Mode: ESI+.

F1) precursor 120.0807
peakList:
  91.0546: 20  # C7H7+ loss of CH3N
  93.0702: 66  # C7H9+ loss of HCN
  103.0544: 186  # C8H7+ loss of NH3
  104.0575: 8
  120.0807: 999  # precursor
Assignment: Composition C8H10N+; not identified further. Retention 5.7 min. CE 30.

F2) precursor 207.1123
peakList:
  103.0542: 10  # C8H7+
  120.0807: 999  # C8H10N+ loss of C3H5NO2
  121.0840: 49
  131.0489: 31  # C9H7O+ loss of C2H8N2O
  149.0594: 42  # C9H9O2+ loss of C2H6N2
  166.0859: 269  # C9H12NO2+ loss of C2H3N
  167.0894: 16
Assignment: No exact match. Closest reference: Glycyl-L-phenylalanine, NCC(=O)NC(Cc1ccccc1)C(=O)O ([M+H]+ 223.1077), shifted by -15.9949 (-O). Ion C11H15N2O2+, neutral C11H14N2O2. Suggests one oxygen fewer (a deoxy form). The formula is firmer than the structure. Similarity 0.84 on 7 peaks. Retention 5.7 min. CE 30.

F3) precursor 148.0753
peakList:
  65.0389: 43  # C5H5+ loss of C4H5NO
  79.0546: 346  # C6H7+ loss of C3H3NO
  84.0448: 34
  84.0812: 21
  91.0544: 50  # C7H7+ loss of C2H3NO
  93.0337: 23
  93.0701: 192  # C7H9+ loss of C2HNO
  103.0544: 999  # C8H7+ loss of CH3NO
  105.0701: 25
  106.0651: 11
  107.0493: 619  # C7H7O+ loss of C2H3N
  120.0807: 64  # C8H10N+ loss of CO
  121.0284: 288
  121.0647: 153  # C8H9O+ loss of HCN
  130.0496: 23
  130.0862: 11
  131.0490: 177  # C9H7O+ loss of NH3
  148.0759: 11  # precursor
Assignment: Composition C9H10NO+; not identified further. Retention 5.8 min. CE 30.

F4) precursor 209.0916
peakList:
  60.0814: 204
  69.0705: 85
  74.0242: 146  # C2H4NO2+
  84.9600: 115
  94.0654: 999  # C6H8N+
  99.0081: 99  # C4H3O3+
  107.0855: 231
  119.0525: 75
  120.0446: 236  # C7H6NO+ loss of C3H7NO2
  120.0805: 154
  121.0841: 230
  136.0755: 472  # C8H10NO+ loss of C2H3NO2
  146.0599: 521  # C9H8NO+ loss of CH5NO2
  149.0595: 212
  150.0541: 325  # C8H8NO2+ loss of C2H5NO
  151.0750: 198
  163.0860: 113  # C9H11N2O+ loss of CH2O2
  164.0706: 147  # C9H10NO2+ loss of CH3NO
  174.0547: 277  # C10H8NO2+ loss of H2O + NH3
  181.0969: 73
  192.0651: 672  # C10H10NO3+ loss of NH3
  209.0918: 145  # precursor
Assignment: [M+H]+ of C10H12N2O3. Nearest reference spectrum Kynurenine, Nc1ccccc1C(=O)CC(N)C(=O)O; the fit is partial, so an isomer is as likely. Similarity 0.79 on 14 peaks. Retention 5.7 min. CE 30.

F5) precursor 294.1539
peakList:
  70.0657: 157  # C4H8N+
  72.0814: 261  # C4H10N+
  84.0447: 67  # C4H6NO+
  84.0811: 151  # C5H10N+
  85.0287: 38
  86.0968: 73  # C5H12N+
  102.0916: 479  # C5H12NO+
  114.0670: 44
  120.0810: 67  # C8H10N+
  127.0387: 87  # C6H7O3+
  129.1021: 53
  132.1018: 489  # C6H14NO2+
  144.1019: 63  # C7H14NO2+
  146.0269: 60
  198.1132: 55  # C10H16NO3+ loss of C2H8O4
  210.1134: 124  # C11H16NO3+ loss of CH8O4
  216.1225: 180  # C10H18NO4+ loss of C2H6O3
  258.1330: 999  # C12H20NO5+ loss of 2 H2O
  259.1380: 53
  275.1992: 44
  276.0961: 39
  276.1440: 577  # C12H22NO6+ loss of H2O
Assignment: C12H24NO7+; most likely C12H23NO7 as [M+H]+. No structure assigned. Retention 5.6 min. CE 30.

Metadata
Sample origin: Mus musculus
Instrument: Thermo Q Exactive Orbitrap
Study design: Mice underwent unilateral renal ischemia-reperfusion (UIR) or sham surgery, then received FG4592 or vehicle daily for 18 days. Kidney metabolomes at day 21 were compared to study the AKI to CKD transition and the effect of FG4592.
Run details: material: kidney; method: positive mode; treatment: unilateral ischemia-reperfusion (UIR); strain: C57BL/6; time: day 21 after surgery
Project: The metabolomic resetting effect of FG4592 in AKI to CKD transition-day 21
